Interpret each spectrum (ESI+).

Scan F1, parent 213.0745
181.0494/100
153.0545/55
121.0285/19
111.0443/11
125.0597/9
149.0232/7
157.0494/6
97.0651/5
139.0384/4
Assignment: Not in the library, but it fragments like 2,6-Dimethoxy-4-methylphenol (COc1cc(C)cc(OC)c1O) offset by +43.9898 = +CO2. (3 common, 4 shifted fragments) Ion C10H13O5+, neutral C10H12O5. The scaffold is a hypothesis. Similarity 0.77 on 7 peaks. Eluted at 3.9 min.
Peaks:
  m/z 111.0443 C6H7O2+
  m/z 125.0597 C7H9O2+ loss of C3H4O3
  m/z 139.0384 C7H7O3+ loss of C3H6O2
  m/z 153.0545 C8H9O3+ loss of C2H4O2
  m/z 181.0494 C9H9O4+ loss of CH4O

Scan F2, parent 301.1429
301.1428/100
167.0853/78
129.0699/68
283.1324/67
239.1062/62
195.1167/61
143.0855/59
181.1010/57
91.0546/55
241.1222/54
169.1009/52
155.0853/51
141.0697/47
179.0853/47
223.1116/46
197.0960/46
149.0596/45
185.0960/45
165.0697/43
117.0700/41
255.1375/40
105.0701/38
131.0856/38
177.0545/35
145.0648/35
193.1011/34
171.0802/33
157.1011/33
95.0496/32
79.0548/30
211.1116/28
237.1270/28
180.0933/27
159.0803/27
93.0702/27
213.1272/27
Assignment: Composition C18H21O4+; not identified further. (p = 0.99). Eluted at 3.9 min.
Peaks:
  m/z 79.0548 C6H7+
  m/z 91.0546 C7H7+
  m/z 93.0702 C7H9+
  m/z 95.0496 C6H7O+
  m/z 105.0701 C8H9+
  m/z 117.0700 C9H9+
  m/z 129.0699 C10H9+
  m/z 131.0856 C10H11+
  m/z 141.0697 C11H9+
  m/z 143.0855 C11H11+
  m/z 145.0648 C10H9O+
  m/z 149.0596 C9H9O2+
  m/z 155.0853 C12H11+
  m/z 157.1011 C12H13+
  m/z 159.0803 C11H11O+
  m/z 165.0697 C13H9+
  m/z 167.0853 C13H11+
  m/z 169.1009 C13H13+
  m/z 171.0802 C12H11O+
  m/z 177.0545 C10H9O3+
  m/z 179.0853 C14H11+
  m/z 180.0933 C14H12+•
  m/z 181.1010 C14H13+
  m/z 185.0960 C13H13O+
  m/z 193.1011 C15H13+
  m/z 195.1167 C15H15+
  m/z 197.0960 C14H13O+
  m/z 211.1116 C15H15O+ loss of C3H6O3
  m/z 213.1272 C15H17O+ loss of C3H4O3
  m/z 223.1116 C16H15O+ loss of C2H6O3
  m/z 237.1270 C17H17O+ loss of CH2O2 + H2O
  m/z 239.1062 C16H15O2+ loss of C2H6O2
  m/z 241.1222 C16H17O2+ loss of C2H4O2
  m/z 255.1375 C17H19O2+ loss of CH2O2
  m/z 283.1324 C18H19O3+ loss of H2O
  m/z 301.1428 C18H21O4+ (precursor)

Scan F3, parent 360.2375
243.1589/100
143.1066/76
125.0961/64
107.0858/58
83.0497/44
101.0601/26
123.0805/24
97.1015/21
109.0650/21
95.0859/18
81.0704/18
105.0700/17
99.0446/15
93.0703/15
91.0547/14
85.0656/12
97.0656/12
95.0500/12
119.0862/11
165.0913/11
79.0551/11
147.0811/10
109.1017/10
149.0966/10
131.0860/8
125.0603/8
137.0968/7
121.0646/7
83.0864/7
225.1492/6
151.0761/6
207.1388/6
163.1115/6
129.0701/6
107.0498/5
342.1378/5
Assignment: Ion C18H34NO6+, likely [M+NH4]+ of C18H30O6; structure open. (p = 0.96). Eluted at 4.0 min.
Peaks:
  m/z 79.0551 C6H7+
  m/z 81.0704 C6H9+
  m/z 83.0497 C5H7O+
  m/z 83.0864 C6H11+
  m/z 85.0656 C5H9O+
  m/z 91.0547 C7H7+
  m/z 93.0703 C7H9+
  m/z 95.0500 C6H7O+
  m/z 95.0859 C7H11+
  m/z 97.0656 C6H9O+
  m/z 97.1015 C7H13+
  m/z 99.0446 C5H7O2+
  m/z 101.0601 C5H9O2+
  m/z 105.0700 C8H9+
  m/z 107.0498 C7H7O+
  m/z 107.0858 C8H11+
  m/z 109.0650 C7H9O+
  m/z 109.1017 C8H13+
  m/z 119.0862 C9H11+
  m/z 121.0646 C8H9O+
  m/z 123.0805 C8H11O+
  m/z 125.0603 C7H9O2+
  m/z 125.0961 C8H13O+
  m/z 129.0701 C10H9+
  m/z 131.0860 C10H11+
  m/z 137.0968 C9H13O+
  m/z 143.1066 C8H15O2+
  m/z 147.0811 C10H11O+
  m/z 149.0966 C10H13O+
  m/z 151.0761 C9H11O2+
  m/z 163.1115 C11H15O+
  m/z 165.0913 C10H13O2+
  m/z 225.1492 C13H21O3+
  m/z 243.1589 C13H23O4+

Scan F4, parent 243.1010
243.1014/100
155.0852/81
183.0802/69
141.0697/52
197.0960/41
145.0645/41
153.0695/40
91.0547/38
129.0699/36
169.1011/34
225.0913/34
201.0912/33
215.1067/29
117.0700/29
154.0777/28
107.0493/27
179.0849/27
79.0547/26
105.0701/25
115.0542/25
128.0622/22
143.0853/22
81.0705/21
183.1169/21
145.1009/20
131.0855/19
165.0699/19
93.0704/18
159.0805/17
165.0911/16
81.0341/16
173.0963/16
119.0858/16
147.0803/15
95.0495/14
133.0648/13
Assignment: Composition C15H15O3+; not identified further. (p = 1.00). Eluted at 4.0 min.
Peaks:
  m/z 79.0547 C6H7+
  m/z 81.0341 C5H5O+
  m/z 81.0705 C6H9+
  m/z 91.0547 C7H7+
  m/z 93.0704 C7H9+
  m/z 95.0495 C6H7O+
  m/z 105.0701 C8H9+
  m/z 107.0493 C7H7O+
  m/z 115.0542 C9H7+
  m/z 117.0700 C9H9+
  m/z 119.0858 C9H11+
  m/z 128.0622 C10H8+•
  m/z 129.0699 C10H9+
  m/z 131.0855 C10H11+
  m/z 133.0648 C9H9O+
  m/z 141.0697 C11H9+
  m/z 143.0853 C11H11+
  m/z 145.0645 C10H9O+ loss of C5H6O2
  m/z 145.1009 C11H13+ loss of C4H2O3
  m/z 147.0803 C10H11O+ loss of C5H4O2
  m/z 153.0695 C12H9+ loss of C3H6O3
  m/z 154.0777 C12H10+•
  m/z 155.0852 C12H11+ loss of C3H4O3
  m/z 159.0805 C11H11O+ loss of C4H4O2
  m/z 165.0699 C13H9+ loss of C2H6O3
  m/z 169.1011 C13H13+ loss of C2H2O3
  m/z 173.0963 C12H13O+ loss of C3H2O2
  m/z 179.0849 C14H11+ loss of CH2O2 + H2O
  m/z 183.0802 C13H11O+ loss of C2H4O2
  m/z 197.0960 C14H13O+ loss of CH2O2
  m/z 201.0912 C13H13O2+ loss of C2H2O
  m/z 215.1067 C14H15O2+ loss of CO
  m/z 225.0913 C15H13O2+ loss of H2O
  m/z 243.1014 C15H15O3+ (precursor)

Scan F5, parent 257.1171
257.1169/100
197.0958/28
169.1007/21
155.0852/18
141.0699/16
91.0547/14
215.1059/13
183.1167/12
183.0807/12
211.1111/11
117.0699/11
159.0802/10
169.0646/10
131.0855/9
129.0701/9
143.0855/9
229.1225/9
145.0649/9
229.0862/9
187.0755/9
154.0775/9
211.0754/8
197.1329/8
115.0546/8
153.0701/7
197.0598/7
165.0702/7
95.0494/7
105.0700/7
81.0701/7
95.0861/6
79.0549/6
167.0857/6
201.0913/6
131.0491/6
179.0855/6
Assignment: Composition C16H17O3+; not identified further. (p = 1.00). Eluted at 4.1 min.
Peaks:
  m/z 79.0549 C6H7+
  m/z 81.0701 C6H9+
  m/z 91.0547 C7H7+
  m/z 95.0494 C6H7O+
  m/z 95.0861 C7H11+
  m/z 105.0700 C8H9+
  m/z 115.0546 C9H7+
  m/z 117.0699 C9H9+
  m/z 129.0701 C10H9+
  m/z 131.0491 C9H7O+
  m/z 131.0855 C10H11+
  m/z 141.0699 C11H9+
  m/z 143.0855 C11H11+
  m/z 145.0649 C10H9O+
  m/z 153.0701 C12H9+
  m/z 154.0775 C12H10+•
  m/z 155.0852 C12H11+
  m/z 159.0802 C11H11O+ loss of C5H6O2
  m/z 165.0702 C13H9+ loss of C3H8O3
  m/z 167.0857 C13H11+ loss of C3H6O3
  m/z 169.0646 C12H9O+ loss of C4H8O2
  m/z 169.1007 C13H13+ loss of C3H4O3
  m/z 179.0855 C14H11+ loss of C2H6O3
  m/z 183.0807 C13H11O+ loss of C3H6O2
  m/z 183.1167 C14H15+ loss of C2H2O3
  m/z 187.0755 C12H11O2+ loss of C4H6O
  m/z 197.0598 C13H9O2+ loss of C3H8O
  m/z 197.0958 C14H13O+ loss of C2H4O2
  m/z 201.0913 C13H13O2+ loss of C3H4O
  m/z 211.0754 C14H11O2+ loss of C2H6O
  m/z 211.1111 C15H15O+ loss of CH2O2
  m/z 215.1059 C14H15O2+ loss of C2H2O
  m/z 229.0862 C14H13O3+ loss of C2H4
  m/z 229.1225 C15H17O2+ loss of CO
  m/z 257.1169 C16H17O3+ (precursor)

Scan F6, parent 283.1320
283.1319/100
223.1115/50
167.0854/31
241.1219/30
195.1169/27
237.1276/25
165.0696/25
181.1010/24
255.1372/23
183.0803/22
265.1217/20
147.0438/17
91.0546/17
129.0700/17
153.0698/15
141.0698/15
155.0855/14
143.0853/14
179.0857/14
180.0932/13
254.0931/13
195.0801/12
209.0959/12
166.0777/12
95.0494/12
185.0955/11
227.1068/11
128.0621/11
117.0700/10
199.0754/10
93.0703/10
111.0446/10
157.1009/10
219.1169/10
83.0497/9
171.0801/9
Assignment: Composition C18H19O3+; not identified further. (p = 0.99). Eluted at 4.1 min.
Peaks:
  m/z 83.0497 C5H7O+
  m/z 91.0546 C7H7+
  m/z 93.0703 C7H9+
  m/z 95.0494 C6H7O+
  m/z 111.0446 C6H7O2+
  m/z 117.0700 C9H9+
  m/z 128.0621 C10H8+•
  m/z 129.0700 C10H9+
  m/z 141.0698 C11H9+
  m/z 143.0853 C11H11+
  m/z 147.0438 C9H7O2+
  m/z 153.0698 C12H9+
  m/z 155.0855 C12H11+
  m/z 157.1009 C12H13+
  m/z 165.0696 C13H9+
  m/z 166.0777 C13H10+•
  m/z 167.0854 C13H11+
  m/z 171.0801 C12H11O+
  m/z 179.0857 C14H11+
  m/z 180.0932 C14H12+•
  m/z 181.1010 C14H13+
  m/z 183.0803 C13H11O+
  m/z 185.0955 C13H13O+ loss of C5H6O2
  m/z 195.0801 C14H11O+ loss of C4H8O2
  m/z 195.1169 C15H15+ loss of C3H4O3
  m/z 199.0754 C13H11O2+ loss of C5H8O
  m/z 209.0959 C15H13O+ loss of C3H6O2
  m/z 219.1169 C17H15+ loss of CH2O2 + H2O
  m/z 223.1115 C16H15O+ loss of C2H4O2
  m/z 227.1068 C15H15O2+ loss of C3H4O
  m/z 237.1276 C17H17O+ loss of CH2O2
  m/z 241.1219 C16H17O2+ loss of C2H2O
  m/z 254.0931 C16H14O3+•
  m/z 255.1372 C17H19O2+ loss of CO
  m/z 265.1217 C18H17O2+ loss of H2O
  m/z 283.1319 C18H19O3+ (precursor)

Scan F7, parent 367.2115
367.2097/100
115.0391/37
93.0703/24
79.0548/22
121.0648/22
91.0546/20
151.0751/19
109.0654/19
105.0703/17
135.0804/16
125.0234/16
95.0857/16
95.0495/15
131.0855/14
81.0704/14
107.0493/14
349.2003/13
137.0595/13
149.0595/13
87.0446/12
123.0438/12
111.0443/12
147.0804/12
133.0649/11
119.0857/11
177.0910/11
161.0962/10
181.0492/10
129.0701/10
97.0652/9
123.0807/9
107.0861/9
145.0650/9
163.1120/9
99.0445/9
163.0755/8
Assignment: Composition C20H31O6+; not identified further. (p = 0.99). Eluted at 4.2 min.
Peaks:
  m/z 79.0548 C6H7+
  m/z 81.0704 C6H9+
  m/z 87.0446 C4H7O2+
  m/z 91.0546 C7H7+
  m/z 93.0703 C7H9+
  m/z 95.0495 C6H7O+
  m/z 95.0857 C7H11+
  m/z 97.0652 C6H9O+
  m/z 99.0445 C5H7O2+
  m/z 105.0703 C8H9+
  m/z 107.0493 C7H7O+
  m/z 107.0861 C8H11+
  m/z 109.0654 C7H9O+
  m/z 111.0443 C6H7O2+
  m/z 115.0391 C5H7O3+
  m/z 119.0857 C9H11+
  m/z 121.0648 C8H9O+
  m/z 123.0438 C7H7O2+
  m/z 123.0807 C8H11O+
  m/z 125.0234 C6H5O3+
  m/z 129.0701 C10H9+
  m/z 131.0855 C10H11+
  m/z 133.0649 C9H9O+
  m/z 135.0804 C9H11O+
  m/z 137.0595 C8H9O2+
  m/z 145.0650 C10H9O+
  m/z 147.0804 C10H11O+
  m/z 149.0595 C9H9O2+
  m/z 151.0751 C9H11O2+
  m/z 161.0962 C11H13O+
  m/z 163.0755 C10H11O2+
  m/z 163.1120 C11H15O+
  m/z 177.0910 C11H13O2+
  m/z 181.0492 C9H9O4+
  m/z 349.2003 C20H29O5+ loss of H2O
  m/z 367.2097 C20H31O6+ (precursor)

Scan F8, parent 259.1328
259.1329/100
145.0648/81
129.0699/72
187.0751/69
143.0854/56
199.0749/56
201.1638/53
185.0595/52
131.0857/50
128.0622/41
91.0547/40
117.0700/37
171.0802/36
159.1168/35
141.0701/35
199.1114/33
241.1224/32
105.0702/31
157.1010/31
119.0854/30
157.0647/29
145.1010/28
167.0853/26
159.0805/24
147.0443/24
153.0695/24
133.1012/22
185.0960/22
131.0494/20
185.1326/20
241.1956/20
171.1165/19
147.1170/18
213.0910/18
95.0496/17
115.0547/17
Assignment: Composition C16H19O3+; not identified further. (p = 1.00). Eluted at 4.2 min.
Peaks:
  m/z 91.0547 C7H7+
  m/z 95.0496 C6H7O+
  m/z 105.0702 C8H9+
  m/z 115.0547 C9H7+
  m/z 117.0700 C9H9+
  m/z 119.0854 C9H11+
  m/z 128.0622 C10H8+•
  m/z 129.0699 C10H9+
  m/z 131.0494 C9H7O+
  m/z 131.0857 C10H11+
  m/z 133.1012 C10H13+
  m/z 141.0701 C11H9+
  m/z 143.0854 C11H11+
  m/z 145.0648 C10H9O+
  m/z 145.1010 C11H13+
  m/z 147.0443 C9H7O2+
  m/z 147.1170 C11H15+
  m/z 153.0695 C12H9+
  m/z 157.0647 C11H9O+
  m/z 157.1010 C12H13+
  m/z 159.0805 C11H11O+
  m/z 159.1168 C12H15+
  m/z 167.0853 C13H11+ loss of C3H8O3
  m/z 171.0802 C12H11O+ loss of C4H8O2
  m/z 171.1165 C13H15+ loss of C3H4O3
  m/z 185.0595 C12H9O2+ loss of C4H10O
  m/z 185.0960 C13H13O+ loss of C3H6O2
  m/z 185.1326 C14H17+ loss of C2H2O3
  m/z 187.0751 C12H11O2+ loss of C4H8O
  m/z 199.0749 C13H11O2+ loss of C3H8O
  m/z 199.1114 C14H15O+ loss of C2H4O2
  m/z 213.0910 C14H13O2+ loss of C2H6O
  m/z 241.1224 C16H17O2+ loss of H2O
  m/z 259.1329 C16H19O3+ (precursor)

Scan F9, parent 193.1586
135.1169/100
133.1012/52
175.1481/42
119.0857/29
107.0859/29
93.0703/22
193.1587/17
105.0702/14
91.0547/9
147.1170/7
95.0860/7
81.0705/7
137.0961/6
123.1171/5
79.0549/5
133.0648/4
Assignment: Ion C13H21O+, likely [M+H]+ of C13H20O; structure open. (p = 0.79). Eluted at 4.3 min.
Possible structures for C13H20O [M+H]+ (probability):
  Ionone, CC(=O)C=CC1C(C)=CCCC1(C)C 5%
  1-(3-methyl-6-prop-1-en-2-ylcyclohex-2-en-1-yl)propan-2-one, C=C(C)C1CCC(C)=CC1CC(C)=O 5%
  pseudoionone, CC(=O)C=CC=C(C)CCC=C(C)C 4%
  something else 86%
Peaks:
  m/z 79.0549 C6H7+
  m/z 81.0705 C6H9+
  m/z 91.0547 C7H7+
  m/z 93.0703 C7H9+
  m/z 95.0860 C7H11+ loss of C6H10O
  m/z 105.0702 C8H9+ loss of C5H12O
  m/z 107.0859 C8H11+ loss of C5H10O
  m/z 119.0857 C9H11+ loss of C4H10O
  m/z 123.1171 C9H15+ loss of C4H6O
  m/z 133.1012 C10H13+ loss of C3H8O
  m/z 135.1169 C10H15+ loss of C3H6O
  m/z 137.0961 C9H13O+ loss of C4H8
  m/z 147.1170 C11H15+ loss of C2H6O
  m/z 175.1481 C13H19+ loss of H2O
  m/z 193.1587 C13H21O+ (precursor)

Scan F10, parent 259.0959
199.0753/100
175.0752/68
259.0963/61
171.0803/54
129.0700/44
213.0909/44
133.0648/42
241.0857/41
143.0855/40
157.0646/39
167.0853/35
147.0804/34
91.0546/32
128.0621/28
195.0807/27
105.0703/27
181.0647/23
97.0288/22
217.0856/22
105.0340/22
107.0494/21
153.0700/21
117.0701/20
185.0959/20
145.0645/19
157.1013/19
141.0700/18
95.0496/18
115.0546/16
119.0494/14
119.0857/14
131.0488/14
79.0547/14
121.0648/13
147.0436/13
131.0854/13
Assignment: Composition C15H15O4+; not identified further. (p = 0.98). Eluted at 4.3 min.
Peaks:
  m/z 79.0547 C6H7+
  m/z 91.0546 C7H7+
  m/z 95.0496 C6H7O+
  m/z 97.0288 C5H5O2+
  m/z 105.0340 C7H5O+
  m/z 105.0703 C8H9+
  m/z 107.0494 C7H7O+
  m/z 115.0546 C9H7+
  m/z 117.0701 C9H9+
  m/z 119.0494 C8H7O+
  m/z 119.0857 C9H11+
  m/z 121.0648 C8H9O+
  m/z 128.0621 C10H8+•
  m/z 129.0700 C10H9+
  m/z 131.0488 C9H7O+
  m/z 131.0854 C10H11+
  m/z 133.0648 C9H9O+
  m/z 141.0700 C11H9+
  m/z 143.0855 C11H11+
  m/z 145.0645 C10H9O+
  m/z 147.0436 C9H7O2+
  m/z 147.0804 C10H11O+
  m/z 153.0700 C12H9+
  m/z 157.0646 C11H9O+
  m/z 157.1013 C12H13+
  m/z 167.0853 C13H11+ loss of C2H4O4
  m/z 171.0803 C12H11O+ loss of C3H4O3
  m/z 175.0752 C11H11O2+ loss of C4H4O2
  m/z 181.0647 C13H9O+ loss of C2H6O3
  m/z 185.0959 C13H13O+ loss of C2H2O3
  m/z 195.0807 C14H11O+ loss of CH2O2 + H2O
  m/z 199.0753 C13H11O2+ loss of C2H4O2
  m/z 213.0909 C14H13O2+ loss of CH2O2
  m/z 217.0856 C13H13O3+ loss of C2H2O
  m/z 241.0857 C15H13O3+ loss of H2O
  m/z 259.0963 C15H15O4+ (precursor)

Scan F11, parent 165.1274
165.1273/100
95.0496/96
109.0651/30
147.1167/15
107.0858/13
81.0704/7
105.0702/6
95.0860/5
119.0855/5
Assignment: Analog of Cashmeran (CC1C(C)(C)C2=C(C(=O)CCC2)C1(C)C); mass difference -42.0470, -C3H6. 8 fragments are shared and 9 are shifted. Formula C11H16O, [M+H]+. Treat the relationship as a lead only. Eluted at 4.4 min.
Peaks:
  m/z 81.0704 C6H9+ loss of C5H8O
  m/z 95.0496 C6H7O+ loss of C5H10
  m/z 95.0860 C7H11+ loss of C4H6O
  m/z 105.0702 C8H9+ loss of C3H8O
  m/z 107.0858 C8H11+ loss of C3H6O
  m/z 109.0651 C7H9O+ loss of C4H8
  m/z 119.0855 C9H11+ loss of C2H6O
  m/z 147.1167 C11H15+ loss of H2O
  m/z 165.1273 C11H17O+ (precursor)

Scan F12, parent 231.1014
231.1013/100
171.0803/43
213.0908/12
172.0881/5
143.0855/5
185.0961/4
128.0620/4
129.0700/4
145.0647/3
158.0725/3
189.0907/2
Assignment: Composition C14H15O3+; not identified further. (p = 1.00). Eluted at 4.4 min.
Peaks:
  m/z 129.0700 C10H9+
  m/z 143.0855 C11H11+ loss of C3H4O3
  m/z 145.0647 C10H9O+ loss of C4H6O2
  m/z 171.0803 C12H11O+ loss of C2H4O2
  m/z 172.0881 C12H12O+•
  m/z 185.0961 C13H13O+ loss of CH2O2
  m/z 189.0907 C12H13O2+ loss of C2H2O
  m/z 213.0908 C14H13O2+ loss of H2O
  m/z 231.1013 C14H15O3+ (precursor)

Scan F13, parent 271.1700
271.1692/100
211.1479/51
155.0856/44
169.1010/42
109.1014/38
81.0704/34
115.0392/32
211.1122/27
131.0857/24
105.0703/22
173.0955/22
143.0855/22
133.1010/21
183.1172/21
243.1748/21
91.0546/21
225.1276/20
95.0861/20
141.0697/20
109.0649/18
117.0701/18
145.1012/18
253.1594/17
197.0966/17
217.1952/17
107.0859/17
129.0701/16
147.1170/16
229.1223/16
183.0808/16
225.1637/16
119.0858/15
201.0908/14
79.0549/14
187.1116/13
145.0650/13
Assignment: Composition C18H23O2+; not identified further. (p = 1.00). Eluted at 4.5 min.
Peaks:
  m/z 79.0549 C6H7+
  m/z 81.0704 C6H9+
  m/z 91.0546 C7H7+
  m/z 95.0861 C7H11+
  m/z 105.0703 C8H9+
  m/z 107.0859 C8H11+
  m/z 109.0649 C7H9O+
  m/z 109.1014 C8H13+
  m/z 117.0701 C9H9+
  m/z 119.0858 C9H11+
  m/z 129.0701 C10H9+
  m/z 131.0857 C10H11+
  m/z 133.1010 C10H13+
  m/z 141.0697 C11H9+
  m/z 143.0855 C11H11+
  m/z 145.0650 C10H9O+
  m/z 145.1012 C11H13+
  m/z 147.1170 C11H15+
  m/z 155.0856 C12H11+
  m/z 169.1010 C13H13+
  m/z 173.0955 C12H13O+ loss of C6H10O
  m/z 183.0808 C13H11O+ loss of C5H12O
  m/z 183.1172 C14H15+ loss of C4H8O2
  m/z 187.1116 C13H15O+ loss of C5H8O
  m/z 197.0966 C14H13O+ loss of C4H10O
  m/z 201.0908 C13H13O2+ loss of C5H10
  m/z 211.1122 C15H15O+ loss of C3H8O
  m/z 211.1479 C16H19+ loss of C2H4O2
  m/z 225.1276 C16H17O+ loss of C2H6O
  m/z 225.1637 C17H21+ loss of CH2O2
  m/z 229.1223 C15H17O2+ loss of C3H6
  m/z 243.1748 C17H23O+ loss of CO
  m/z 253.1594 C18H21O+ loss of H2O
  m/z 271.1692 C18H23O2+ (precursor)

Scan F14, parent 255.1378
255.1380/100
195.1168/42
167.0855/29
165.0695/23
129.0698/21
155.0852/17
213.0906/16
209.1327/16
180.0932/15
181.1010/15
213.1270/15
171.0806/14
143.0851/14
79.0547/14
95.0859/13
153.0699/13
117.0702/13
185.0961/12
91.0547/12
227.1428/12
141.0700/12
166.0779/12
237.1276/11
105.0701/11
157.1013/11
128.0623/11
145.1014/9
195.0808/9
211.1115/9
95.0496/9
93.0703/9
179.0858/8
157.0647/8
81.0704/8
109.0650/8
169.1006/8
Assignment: Composition C17H19O2+; not identified further. (p = 1.00). Eluted at 4.5 min.
Peaks:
  m/z 79.0547 C6H7+
  m/z 81.0704 C6H9+
  m/z 91.0547 C7H7+
  m/z 93.0703 C7H9+
  m/z 95.0496 C6H7O+
  m/z 95.0859 C7H11+
  m/z 105.0701 C8H9+
  m/z 109.0650 C7H9O+
  m/z 117.0702 C9H9+
  m/z 128.0623 C10H8+•
  m/z 129.0698 C10H9+
  m/z 141.0700 C11H9+
  m/z 143.0851 C11H11+
  m/z 145.1014 C11H13+
  m/z 153.0699 C12H9+
  m/z 155.0852 C12H11+
  m/z 157.0647 C11H9O+ loss of C6H10O
  m/z 157.1013 C12H13+ loss of C5H6O2
  m/z 165.0695 C13H9+ loss of C4H10O2
  m/z 166.0779 C13H10+•
  m/z 167.0855 C13H11+ loss of C4H8O2
  m/z 169.1006 C13H13+ loss of C4H6O2
  m/z 171.0806 C12H11O+ loss of C5H8O
  m/z 179.0858 C14H11+ loss of C3H8O2
  m/z 180.0932 C14H12+•
  m/z 181.1010 C14H13+ loss of C3H6O2
  m/z 185.0961 C13H13O+ loss of C4H6O
  m/z 195.0808 C14H11O+ loss of C3H8O
  m/z 195.1168 C15H15+ loss of C2H4O2
  m/z 209.1327 C16H17+ loss of CH2O2
  m/z 211.1115 C15H15O+ loss of C2H4O
  m/z 213.0906 C14H13O2+ loss of C3H6
  m/z 213.1270 C15H17O+ loss of C2H2O
  m/z 227.1428 C16H19O+ loss of CO
  m/z 237.1276 C17H17O+ loss of H2O
  m/z 255.1380 C17H19O2+ (precursor)

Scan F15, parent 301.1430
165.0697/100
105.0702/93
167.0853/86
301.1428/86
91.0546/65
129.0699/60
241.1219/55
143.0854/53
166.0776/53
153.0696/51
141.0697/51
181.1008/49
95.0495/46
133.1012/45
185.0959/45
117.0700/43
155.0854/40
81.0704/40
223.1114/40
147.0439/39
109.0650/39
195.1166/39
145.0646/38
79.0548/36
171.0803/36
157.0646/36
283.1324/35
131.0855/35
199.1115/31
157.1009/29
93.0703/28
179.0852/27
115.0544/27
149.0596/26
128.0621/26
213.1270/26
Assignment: Composition C18H21O4+; not identified further. (p = 1.00). Eluted at 4.5 min.
Peaks:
  m/z 79.0548 C6H7+
  m/z 81.0704 C6H9+
  m/z 91.0546 C7H7+
  m/z 93.0703 C7H9+
  m/z 95.0495 C6H7O+
  m/z 105.0702 C8H9+
  m/z 109.0650 C7H9O+
  m/z 115.0544 C9H7+
  m/z 117.0700 C9H9+
  m/z 128.0621 C10H8+•
  m/z 129.0699 C10H9+
  m/z 131.0855 C10H11+
  m/z 133.1012 C10H13+
  m/z 141.0697 C11H9+
  m/z 143.0854 C11H11+
  m/z 145.0646 C10H9O+
  m/z 147.0439 C9H7O2+
  m/z 149.0596 C9H9O2+
  m/z 153.0696 C12H9+
  m/z 155.0854 C12H11+
  m/z 157.0646 C11H9O+
  m/z 157.1009 C12H13+
  m/z 165.0697 C13H9+
  m/z 166.0776 C13H10+•
  m/z 167.0853 C13H11+
  m/z 171.0803 C12H11O+
  m/z 179.0852 C14H11+
  m/z 181.1008 C14H13+
  m/z 185.0959 C13H13O+
  m/z 195.1166 C15H15+
  m/z 199.1115 C14H15O+
  m/z 213.1270 C15H17O+ loss of C3H4O3
  m/z 223.1114 C16H15O+ loss of C2H6O3
  m/z 241.1219 C16H17O2+ loss of C2H4O2
  m/z 283.1324 C18H19O3+ loss of H2O
  m/z 301.1428 C18H21O4+ (precursor)

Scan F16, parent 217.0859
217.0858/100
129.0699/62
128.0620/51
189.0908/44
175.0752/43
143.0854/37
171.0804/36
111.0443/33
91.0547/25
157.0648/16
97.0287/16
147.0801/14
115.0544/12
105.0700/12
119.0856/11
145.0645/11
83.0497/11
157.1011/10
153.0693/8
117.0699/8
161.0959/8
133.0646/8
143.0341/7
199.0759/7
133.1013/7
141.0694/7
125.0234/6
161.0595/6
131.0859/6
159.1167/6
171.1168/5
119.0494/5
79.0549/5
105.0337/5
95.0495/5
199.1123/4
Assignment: Level 3: related to the [M+H-H2O]+ ion of Psilostachyin B, C=C1C(=O)OC2C1CCC(C)=C1CCC(=O)OC12C, with -C2H4 (-28.0313 Da). 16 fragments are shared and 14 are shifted. Ion formula C13H13O3+. The formula is firmer than the structure. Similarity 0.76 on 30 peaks. Eluted at 4.5 min.
Peaks:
  m/z 79.0549 C6H7+
  m/z 83.0497 C5H7O+
  m/z 91.0547 C7H7+
  m/z 95.0495 C6H7O+
  m/z 105.0337 C7H5O+
  m/z 105.0700 C8H9+
  m/z 115.0544 C9H7+
  m/z 117.0699 C9H9+
  m/z 119.0494 C8H7O+ loss of C5H6O2
  m/z 119.0856 C9H11+ loss of C4H2O3
  m/z 128.0620 C10H8+•
  m/z 129.0699 C10H9+ loss of C3H4O3
  m/z 131.0859 C10H11+ loss of C3H2O3
  m/z 133.0646 C9H9O+ loss of C4H4O2
  m/z 141.0694 C11H9+ loss of C2H4O3
  m/z 143.0854 C11H11+ loss of C2H2O3
  m/z 145.0645 C10H9O+ loss of C3H4O2
  m/z 147.0801 C10H11O+ loss of C3H2O2
  m/z 153.0693 C12H9+ loss of CH2O2 + H2O
  m/z 157.0648 C11H9O+ loss of C2H4O2
  m/z 161.0595 C10H9O2+ loss of C3H4O
  m/z 161.0959 C11H13O+ loss of C2O2
  m/z 171.0804 C12H11O+ loss of CH2O2
  m/z 175.0752 C11H11O2+ loss of C2H2O
  m/z 189.0908 C12H13O2+ loss of CO
  m/z 199.0759 C13H11O2+ loss of H2O
  m/z 217.0858 C13H13O3+ (precursor)

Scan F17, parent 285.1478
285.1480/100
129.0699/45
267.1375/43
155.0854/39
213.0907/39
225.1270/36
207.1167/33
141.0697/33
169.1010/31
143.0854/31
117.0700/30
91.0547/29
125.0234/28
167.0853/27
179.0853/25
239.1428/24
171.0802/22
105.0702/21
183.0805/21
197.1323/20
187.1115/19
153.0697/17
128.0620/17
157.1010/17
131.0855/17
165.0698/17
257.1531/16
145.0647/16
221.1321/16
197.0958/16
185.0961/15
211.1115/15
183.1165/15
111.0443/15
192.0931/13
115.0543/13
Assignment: Composition C18H21O3+; not identified further. (p = 0.99). Eluted at 4.6 min.
Peaks:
  m/z 91.0547 C7H7+
  m/z 105.0702 C8H9+
  m/z 111.0443 C6H7O2+
  m/z 115.0543 C9H7+
  m/z 117.0700 C9H9+
  m/z 125.0234 C6H5O3+
  m/z 128.0620 C10H8+•
  m/z 129.0699 C10H9+
  m/z 131.0855 C10H11+
  m/z 141.0697 C11H9+
  m/z 143.0854 C11H11+
  m/z 145.0647 C10H9O+
  m/z 153.0697 C12H9+
  m/z 155.0854 C12H11+
  m/z 157.1010 C12H13+
  m/z 165.0698 C13H9+
  m/z 167.0853 C13H11+
  m/z 169.1010 C13H13+
  m/z 171.0802 C12H11O+
  m/z 179.0853 C14H11+
  m/z 183.0805 C13H11O+
  m/z 183.1165 C14H15+
  m/z 185.0961 C13H13O+
  m/z 187.1115 C13H15O+ loss of C5H6O2
  m/z 192.0931 C15H12+•
  m/z 197.0958 C14H13O+ loss of C4H8O2
  m/z 197.1323 C15H17+ loss of C3H4O3
  m/z 207.1167 C16H15+ loss of C2H6O3
  m/z 211.1115 C15H15O+ loss of C3H6O2
  m/z 213.0907 C14H13O2+ loss of C4H8O
  m/z 221.1321 C17H17+ loss of CH2O2 + H2O
  m/z 225.1270 C16H17O+ loss of C2H4O2
  m/z 239.1428 C17H19O+ loss of CH2O2
  m/z 257.1531 C17H21O2+ loss of CO
  m/z 267.1375 C18H19O2+ loss of H2O
  m/z 285.1480 C18H21O3+ (precursor)

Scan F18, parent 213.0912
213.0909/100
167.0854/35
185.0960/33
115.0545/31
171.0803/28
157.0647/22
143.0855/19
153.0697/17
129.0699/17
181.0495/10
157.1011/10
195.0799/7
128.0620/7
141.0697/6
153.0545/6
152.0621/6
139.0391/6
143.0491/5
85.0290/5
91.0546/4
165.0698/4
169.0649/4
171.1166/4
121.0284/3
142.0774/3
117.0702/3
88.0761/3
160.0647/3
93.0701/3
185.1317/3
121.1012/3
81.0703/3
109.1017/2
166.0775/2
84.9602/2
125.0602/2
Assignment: Composition C14H13O2+; not identified further. (p = 1.00) Co-elutes with F17, which gives this ion as a fragment: possibly formed in the source. Eluted at 4.6 min.
Peaks:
  m/z 81.0703 C6H9+
  m/z 85.0290 C4H5O2+
  m/z 91.0546 C7H7+
  m/z 93.0701 C7H9+
  m/z 115.0545 C9H7+ loss of C5H6O2
  m/z 117.0702 C9H9+ loss of C5H4O2
  m/z 121.0284 C7H5O2+ loss of C7H8
  m/z 125.0602 C7H9O2+ loss of C7H4
  m/z 128.0620 C10H8+•
  m/z 129.0699 C10H9+ loss of C4H4O2
  m/z 141.0697 C11H9+ loss of C3H4O2
  m/z 143.0491 C10H7O+ loss of C4H6O
  m/z 143.0855 C11H11+ loss of C3H2O2
  m/z 152.0621 C12H8+•
  m/z 153.0697 C12H9+ loss of C2H4O2
  m/z 157.0647 C11H9O+ loss of C3H4O
  m/z 157.1011 C12H13+ loss of C2O2
  m/z 165.0698 C13H9+ loss of CH4O2
  m/z 167.0854 C13H11+ loss of CH2O2
  m/z 169.0649 C12H9O+ loss of C2H4O
  m/z 171.0803 C12H11O+ loss of C2H2O
  m/z 185.0960 C13H13O+ loss of CO
  m/z 195.0799 C14H11O+ loss of H2O
  m/z 213.0909 C14H13O2+ (precursor)

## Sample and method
Organism: Stachytarpheta cayennensis
Instrument: Q Exactive
Preparation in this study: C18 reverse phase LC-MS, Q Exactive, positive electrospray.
Run details: latitude and longitude as deposited: 21.64 N, 158.07 W; material: plant; extract: methanol-water (4:1); method: C18 reverse phase, positive mode, Q Exactive
Dataset: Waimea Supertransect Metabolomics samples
